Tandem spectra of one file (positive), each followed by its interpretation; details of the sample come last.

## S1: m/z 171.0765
70.0654 1
72.0447 1
72.0811 3 C4H10N+ loss of C3HNO3
84.0446 1 C4H6NO+ loss of C3H5NO2
84.0809 2 C5H10N+ loss of C2HNO3
85.0762 8 C4H9N2+ loss of C3H2O3
87.0441 2 C4H7O2+ loss of C3H4N2O
89.0709 1
95.0604 2 C5H7N2+ loss of C2H4O3
96.0682 16
97.0760 1 C5H9N2+ loss of C2H2O3
100.0757 14 C5H10NO+ loss of C2HNO2
101.0710 2 C4H9N2O+ loss of C3H2O2
110.0794 1
125.0709 25 C6H9N2O+ loss of CH2O2
129.1023 1
130.0502 1
143.1180 1
153.0647 2
153.1021 2
156.9746 3
171.0764 100 C7H11N2O3+ precursor
Interpretation: The ion is C7H11N2O3+. (p = 1.00). RT = 20 s

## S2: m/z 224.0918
55.0547 38 C4H7+
59.0496 6 C3H7O+
83.0493 24 C5H7O+
87.0442 4
101.0597 93 C5H9O2+
124.0393 81 C6H6NO2+
124.0756 14 C7H10NO+
138.0912 5 C8H12NO+ loss of C3H2O3
178.0863 17 C10H12NO2+ loss of CH2O2
209.0683 3
224.0919 100 C11H14NO4+ precursor
Interpretation: The ion is C11H14NO4+. (p = 0.99). RT = 22 s

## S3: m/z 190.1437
55.0547 8 C4H7+
72.0811 15 C4H10N+
73.0651 4 C4H9O+
82.0653 5 C5H8N+
83.0492 6 C5H7O+
84.0807 5 C5H10N+
90.0914 8 C4H12NO+
95.0604 6
100.0756 8 C5H10NO+ loss of C4H10O2
101.0597 30 C5H9O2+ loss of C4H11NO
102.0550 3 C4H8NO2+ loss of C5H12O
112.0756 8 C6H10NO+ loss of C3H10O2
126.0912 12 C7H12NO+ loss of C2H8O2
126.1276 4 C8H16N+ loss of CH2O2 + H2O
130.0498 10
130.0861 8 C6H12NO2+ loss of C3H8O
144.1020 14 C7H14NO2+ loss of C2H6O
144.1384 7 C8H18NO+ loss of CH2O2
154.1226 20 C9H16NO+ loss of 2 H2O
172.0971 5
172.1331 20 C9H18NO2+ loss of H2O
190.1437 100 C9H20NO3+ precursor
Interpretation: Likely formula C9H19NO3 ([M+H]+, ion C9H20NO3+). (p = 0.97). RT = 24 s.
Structure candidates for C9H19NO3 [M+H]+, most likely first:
CC(O)C(C)NCCCCC(=O)O (in silico): 0.08
5-(4-hydroxybutylamino)pentanoic acid, O=C(O)CCCCNCCCCO: 0.07
other: 0.85

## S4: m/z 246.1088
70.0654 1
72.0811 2 C4H10N+
84.0809 5 C5H10N+
90.0550 5 C3H8NO2+
114.0662 2 C4H8N3O+
129.1023 3 C6H13N2O+
130.0864 2 C6H12NO2+
132.0767 25 C4H10N3O2+
140.0817 4 C6H10N3O+
147.1129 3 C6H15N2O2+ loss of C3HNO3
152.0819 1 C7H10N3O+ loss of C2H6O4
174.1024 1
184.0717 4 C7H10N3O3+ loss of C2H6O2
185.0795 2
186.0873 24 C7H12N3O3+ loss of C2H4O2
198.0875 1
228.0981 7 C9H14N3O4+ loss of H2O
246.1087 100 C9H16N3O5+ precursor
Interpretation: The ion is C9H16N3O5+. (p = 0.97). RT = 18 s

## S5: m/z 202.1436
70.0654 2 C4H8N+
81.0700 1 C6H9+
82.0653 1
84.0808 1 C5H10N+
114.0662 2
122.0964 2
138.1276 4 C9H16N+ loss of CH2O2 + H2O
142.0863 1
149.0962 1
166.1226 25 C10H16NO+ loss of 2 H2O
184.0976 1
184.1332 23 C10H18NO2+ loss of H2O
202.1437 100 C10H20NO3+ precursor
Interpretation: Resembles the [M+H]+ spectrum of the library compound (CC(O)CNCCCCCC(=O)O, m/z 190.1438); the precursor differs by +C. Likely C10H19NO3, observed as [M+H]+. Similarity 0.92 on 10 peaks. RT = 22 s

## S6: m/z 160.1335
55.0547 7 C4H7+
59.0496 1
60.0812 24 C3H10N+
83.0492 4 C5H7O+ loss of C3H11NO
101.0597 38 C5H9O2+ loss of C3H9N
160.1332 100 C8H18NO2+ precursor
Interpretation: The ion is C8H18NO2+. (p = 1.00). RT = 18 s

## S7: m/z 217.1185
56.0498 4 C3H6N+
70.0654 17 C4H8N+
74.0603 38 C3H8NO+
84.0445 5 C4H6NO+
84.0808 17 C5H10N+
84.9596 3
90.0547 4 C3H8NO2+
100.0758 8 C5H10NO+
101.0593 4
112.0755 3
114.0546 3 C5H8NO2+
114.0910 3 C6H12NO+
116.0706 100 C5H10NO2+
129.1022 9 C6H13N2O+ loss of C3H4O3
130.0865 5 C6H12NO2+ loss of C3H5NO2
147.1120 3 C6H15N2O2+ loss of C3H2O2
158.0813 7 C7H12NO3+ loss of C2H5NO
171.0761 7
198.9847 4
199.1070 12 C9H15N2O3+ loss of H2O
217.1179 52 C9H17N2O4+ precursor
Interpretation: Level 3: C9H16N2O4 | [M+H]+ | H-thr-pro-oh or isomer | CC(O)C(N)C(=O)N1CCCC1C(=O)O. Compound class: Carboxylic acids and derivatives. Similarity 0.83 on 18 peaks. RT = 21 s

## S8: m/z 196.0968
55.0547 22 C4H7+
59.0496 4
83.0493 16 C5H7O+
96.0444 100 C5H6NO+
101.0597 63 C5H9O2+ loss of C5H5NO
172.9523 8
190.9626 4
196.0968 99 C10H14NO3+ precursor
Interpretation: The ion is C10H14NO3+. (p = 0.99). RT = 23 s.
Structure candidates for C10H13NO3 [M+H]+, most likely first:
5-(4-oxo-1-pyridinyl)pentanoic acid, O=C(O)CCCCn1ccc(=O)cc1: 0.14
O=C([O-])CCCC[n+]1cccc(O)c1 (in silico): 0.03
other: 0.83

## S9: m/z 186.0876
72.0448 3 C3H6NO+
84.0809 3 C5H10N+
87.0554 5 C3H7N2O+ loss of C4H5NO2
94.0652 2 C6H8N+ loss of CH4N2O3
98.0600 2 C5H8NO+ loss of C2H4N2O2
114.0662 3 C4H8N3O+ loss of C3H4O2
115.0503 6 C4H7N2O2+ loss of C3H5NO
126.0552 3 C6H8NO2+ loss of CH4N2O
126.0663 3 C5H8N3O+ loss of C2H4O2
128.0706 2 C6H10NO2+ loss of CH2N2O
138.0551 6
140.0706 3
140.0820 11 C6H10N3O+ loss of CH2O2
140.1069 11
144.0659 3 C6H10NO3+ loss of CH2N2
157.9757 4
158.0124 3
158.0925 7 C6H12N3O2+ loss of CO
168.0770 6 C7H10N3O2+ loss of H2O
168.1004 2
175.9861 4
186.0877 100 C7H12N3O3+ precursor
Interpretation: The ion is C7H12N3O3+. (p = 0.98). RT = 19 s

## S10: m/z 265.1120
81.0449 3
98.9754 4
112.8957 13
122.0713 100 C6H8N3+
144.0478 25 C6H10NOS+
158.9967 4
Interpretation: The ion is C12H17N4OS+. Likely class: Diazines. (p = 1.00). RT = 17 s

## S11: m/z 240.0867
55.0547 10 C4H7+
83.0493 5 C5H7O+
101.0597 23 C5H9O2+
112.0393 4
140.0342 100 C6H6NO3+
150.0550 5 C8H8NO2+ loss of C3H6O3
194.0810 13 C10H12NO3+ loss of CH2O2
240.0863 30 C11H14NO5+ precursor
Interpretation: Likely formula C11H13NO5 ([M+H]+, ion C11H14NO5+). (p = 0.93). RT = 23 s

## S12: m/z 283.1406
70.0655 3 C4H8N+
72.0447 4 C3H6NO+
84.0810 8 C5H10N+
96.0684 4
109.0761 21 C6H9N2+
110.0714 3 C5H8N3+
114.0549 10 C5H8NO2+
124.0869 4 C6H10N3+
126.1026 17 C6H12N3+
137.0455 3 C5H5N4O+
153.0657 10 C7H9N2O2+
162.1027 4 C9H12N3+
170.0924 47 C7H12N3O2+
172.9523 3
180.1135 10 C9H14N3O+
183.1117 2
197.1399 7 C9H17N4O+ loss of C3H2O3
224.1029 12 C10H14N3O3+ loss of C2H5NO
239.1506 6 C11H19N4O2+ loss of CO2
241.1301 7 C10H17N4O3+ loss of C2H2O
265.1312 3
283.1400 100 C12H19N4O4+ precursor
Interpretation: Likely formula C12H18N4O4 ([M+H]+, ion C12H19N4O4+). Likely class: Peptidomimetics. (p = 0.99). RT = 20 s.
Structure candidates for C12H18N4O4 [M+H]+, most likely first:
CC(=O)NCCC(=O)NC(Cc1cncn1C)C(=O)O (in silico): 0.22
other: 0.78

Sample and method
Source: Homo sapiens
Instrument: Q Exactive
Run details: clinical group: rheumatoid arthritis; treatment: Rox diet; time: 14 days after diet start; material: feces
Study: Pilot Data - Human Rheumatoid arthritis
